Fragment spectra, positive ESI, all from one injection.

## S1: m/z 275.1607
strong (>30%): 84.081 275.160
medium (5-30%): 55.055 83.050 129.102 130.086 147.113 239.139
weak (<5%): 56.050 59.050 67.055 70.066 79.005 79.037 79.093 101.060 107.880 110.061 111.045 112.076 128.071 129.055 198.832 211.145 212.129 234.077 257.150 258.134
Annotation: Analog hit: C4:0 N-Acyl Lysine | CCCC(=O)NCCCCC(N)C(=O)O | [M+H]+ | delta +58.0055 | +C2H2O2. So [M+H]+ of C12H22N2O5. The formula is firmer than the structure. Observed at 722 s.

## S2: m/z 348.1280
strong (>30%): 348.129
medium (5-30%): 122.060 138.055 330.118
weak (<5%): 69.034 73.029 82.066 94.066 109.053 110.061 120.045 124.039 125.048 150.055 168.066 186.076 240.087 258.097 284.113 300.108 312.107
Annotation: Assigned ions: 330.118 C14H20NO8+, 138.055 C7H8NO2+, 122.060 C7H8NO+. Tentative composition C14H22NO9+. Observed at 698 s.
Structure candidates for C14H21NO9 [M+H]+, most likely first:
- OCC(O)C(O)c1ccc(OC2OC(CO)C(O)C(O)C2O)cn1 (in silico): 0.10
- none of these: 0.90

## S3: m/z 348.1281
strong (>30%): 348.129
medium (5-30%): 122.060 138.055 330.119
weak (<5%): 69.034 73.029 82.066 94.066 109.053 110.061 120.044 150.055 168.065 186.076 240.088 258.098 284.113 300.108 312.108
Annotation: Peaks explained: 330.119 C14H20NO8+, 138.055 C7H8NO2+, 122.060 C7H8NO+. Tentative composition C14H22NO9+. Observed at 695 s.
Structure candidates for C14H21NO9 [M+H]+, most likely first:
- OCC(O)C(O)c1ccc(OC2OC(CO)C(O)C(O)C2O)cn1 (in silico): 0.10
- none of these: 0.90

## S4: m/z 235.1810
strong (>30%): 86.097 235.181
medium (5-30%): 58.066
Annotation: Likely formula C14H22N2O ([M+H]+, ion C14H23N2O+). Observed at 692 s.

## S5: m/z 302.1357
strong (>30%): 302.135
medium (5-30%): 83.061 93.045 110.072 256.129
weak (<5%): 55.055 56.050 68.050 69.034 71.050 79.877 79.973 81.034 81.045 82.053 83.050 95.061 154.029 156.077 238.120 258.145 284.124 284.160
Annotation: Likely formula C12H19N3O6 ([M+H]+, ion C12H20N3O6+). Likely class: Carboxylic acids and derivatives. Observed at 687 s.

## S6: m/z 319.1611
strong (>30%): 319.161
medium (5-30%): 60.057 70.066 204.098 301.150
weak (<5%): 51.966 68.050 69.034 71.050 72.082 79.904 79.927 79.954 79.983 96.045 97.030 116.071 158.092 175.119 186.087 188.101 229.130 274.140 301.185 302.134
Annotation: Assigned ions: 301.150 C12H21N4O5+, 70.066 C4H8N+. Likely formula C12H22N4O6 ([M+H]+, ion C12H23N4O6+). Observed at 1087 s.
Structure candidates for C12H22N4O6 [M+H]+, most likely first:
- Imidazolone A, NC(CCCN=C1NC(=O)C(CC(O)C(O)CO)N1)C(=O)O: 0.12
- NC1=NC(CC(O)C(O)CO)C(=O)N1CCCC(N)C(=O)O: 0.10
- NC(CCCN=C1NC(C(=O)O)CC(C(O)CO)N1)C(=O)O (in silico): 0.03
- NC(CCCN=C1NCC(C(=O)C(O)C(O)CO)N1)C(=O)O (in silico): 0.03
- none of these: 0.72

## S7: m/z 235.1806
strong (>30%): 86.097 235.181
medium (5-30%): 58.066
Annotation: Likely formula C14H22N2O ([M+H]+, ion C14H23N2O+). Observed at 1347 s.

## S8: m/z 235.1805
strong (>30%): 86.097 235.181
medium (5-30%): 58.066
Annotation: Likely formula C14H22N2O ([M+H]+, ion C14H23N2O+). Observed at 927 s.

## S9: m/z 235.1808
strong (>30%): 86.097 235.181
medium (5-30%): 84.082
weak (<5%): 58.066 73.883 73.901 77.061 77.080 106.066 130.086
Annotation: Assigned ions: 86.097 C5H12N+, 84.082 C5H10N+, 58.066 C3H8N+. Likely formula C14H22N2O ([M+H]+, ion C14H23N2O+). Observed at 956 s.

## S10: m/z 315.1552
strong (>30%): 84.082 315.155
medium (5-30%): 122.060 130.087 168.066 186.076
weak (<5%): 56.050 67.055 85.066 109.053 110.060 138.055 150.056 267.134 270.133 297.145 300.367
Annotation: Ion formula C14H23N2O6+; adduct and structure open. Likely class: Carboxylic acids and derivatives. Observed at 768 s.

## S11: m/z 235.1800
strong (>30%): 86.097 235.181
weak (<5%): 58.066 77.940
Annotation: Fragments: 86.097 C5H12N+, 58.066 C3H8N+. Likely formula C14H22N2O ([M+H]+, ion C14H23N2O+). Observed at 824 s.

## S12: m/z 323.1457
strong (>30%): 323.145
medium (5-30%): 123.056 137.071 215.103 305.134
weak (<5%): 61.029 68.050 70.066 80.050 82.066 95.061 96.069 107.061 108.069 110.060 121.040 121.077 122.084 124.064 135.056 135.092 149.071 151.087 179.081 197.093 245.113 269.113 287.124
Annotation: Likely formula C12H22N2O8 ([M+H]+, ion C12H23N2O8+). Observed at 729 s.

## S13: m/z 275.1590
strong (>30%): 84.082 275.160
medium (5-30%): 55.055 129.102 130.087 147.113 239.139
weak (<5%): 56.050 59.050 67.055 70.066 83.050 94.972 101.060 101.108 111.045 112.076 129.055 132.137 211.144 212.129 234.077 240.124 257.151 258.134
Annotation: Main product ions: 239.139 C12H19N2O3+, 147.113 C6H15N2O2+, 130.087 C6H12NO2+, 129.102 C6H13N2O+, 84.082 C5H10N+, 55.055 C4H7+. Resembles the [M+H]+ spectrum of C4:0 N-Acyl Lysine (CCCC(=O)NCCCCC(N)C(=O)O, m/z 217.1547); the precursor differs by +C2H2O2. Formula C12H22N2O5, [M+H]+. The formula is firmer than the structure. Observed at 720 s.

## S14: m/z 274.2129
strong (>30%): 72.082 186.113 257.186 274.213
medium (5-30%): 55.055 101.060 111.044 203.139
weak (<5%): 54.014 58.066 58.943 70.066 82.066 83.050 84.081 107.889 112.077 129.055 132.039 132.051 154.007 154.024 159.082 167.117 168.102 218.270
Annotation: Assigned ions: 186.113 C9H16NO3+, 72.082 C4H10N+. Likely formula C13H27N3O3 ([M+H]+, ion C13H28N3O3+). Observed at 1028 s.
Structure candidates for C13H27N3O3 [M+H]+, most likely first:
- NCCCCNCCCNC(=O)CCCCC(=O)O (in silico): 0.08
- NCCCNCCCCNC(=O)CCCCC(=O)O (in silico): 0.08
- none of these: 0.84

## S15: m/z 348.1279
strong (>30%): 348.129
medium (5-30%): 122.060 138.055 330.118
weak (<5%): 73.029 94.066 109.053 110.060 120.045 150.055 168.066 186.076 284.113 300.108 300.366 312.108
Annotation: Tentative composition C14H22NO9+. Observed at 694 s.
Structure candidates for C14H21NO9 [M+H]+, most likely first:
- OCC(O)C(O)c1ccc(OC2OC(CO)C(O)C(O)C2O)cn1 (in silico): 0.10
- none of these: 0.90

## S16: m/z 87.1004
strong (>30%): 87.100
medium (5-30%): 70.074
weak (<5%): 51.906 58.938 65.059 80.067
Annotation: No confident match or formula. Observed at 1452 s.

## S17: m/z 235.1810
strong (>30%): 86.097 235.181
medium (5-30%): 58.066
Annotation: Peaks explained: 86.097 C5H12N+, 58.066 C3H8N+. Likely formula C14H22N2O ([M+H]+, ion C14H23N2O+). Observed at 1037 s.

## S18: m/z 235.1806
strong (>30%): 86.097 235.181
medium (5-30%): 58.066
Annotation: Likely formula C14H22N2O ([M+H]+, ion C14H23N2O+). Observed at 1269 s.

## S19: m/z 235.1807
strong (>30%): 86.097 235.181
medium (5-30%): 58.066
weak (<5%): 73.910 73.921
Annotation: Assigned ions: 86.097 C5H12N+, 58.066 C3H8N+. Likely formula C14H22N2O ([M+H]+, ion C14H23N2O+). Observed at 850 s.

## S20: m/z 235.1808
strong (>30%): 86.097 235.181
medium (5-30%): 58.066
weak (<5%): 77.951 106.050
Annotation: Likely formula C14H22N2O ([M+H]+, ion C14H23N2O+). Observed at 757 s.

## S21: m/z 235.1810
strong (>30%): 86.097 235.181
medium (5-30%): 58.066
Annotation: Likely formula C14H22N2O ([M+H]+, ion C14H23N2O+). Observed at 846 s.

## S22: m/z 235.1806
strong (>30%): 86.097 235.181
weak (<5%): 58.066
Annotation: Likely formula C14H22N2O ([M+H]+, ion C14H23N2O+). Observed at 1501 s.

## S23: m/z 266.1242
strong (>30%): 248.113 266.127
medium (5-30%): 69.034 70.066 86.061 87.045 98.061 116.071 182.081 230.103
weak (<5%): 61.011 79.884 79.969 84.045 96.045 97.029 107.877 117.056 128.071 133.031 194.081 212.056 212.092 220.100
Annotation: Assigned ions: 248.113 C10H18NO6+, 230.103 C10H16NO5+, 116.071 C5H10NO2+, 98.061 C5H8NO+. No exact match. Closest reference: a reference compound, O=CC(NCC(O)CO)C(O)C(O)C(O)CO ([M+H]+ 254.1234), shifted by +12.0000 (+C). That gives C10H19NO7 ([M+H]+). Treat the relationship as a lead only. Observed at 722 s.

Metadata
Sample origin: Homo sapiens
Acquired on: Thermo Q Exactive HF hybrid Orbitrap
Run details: clinical group: not peanut allergic (tolerant); material: feces; allergic infant: Tolerant 8 yrs; chromatography: HILIC; SeQuant ZIC-pHILIC (150 x 2.1 mm,5um)
Title: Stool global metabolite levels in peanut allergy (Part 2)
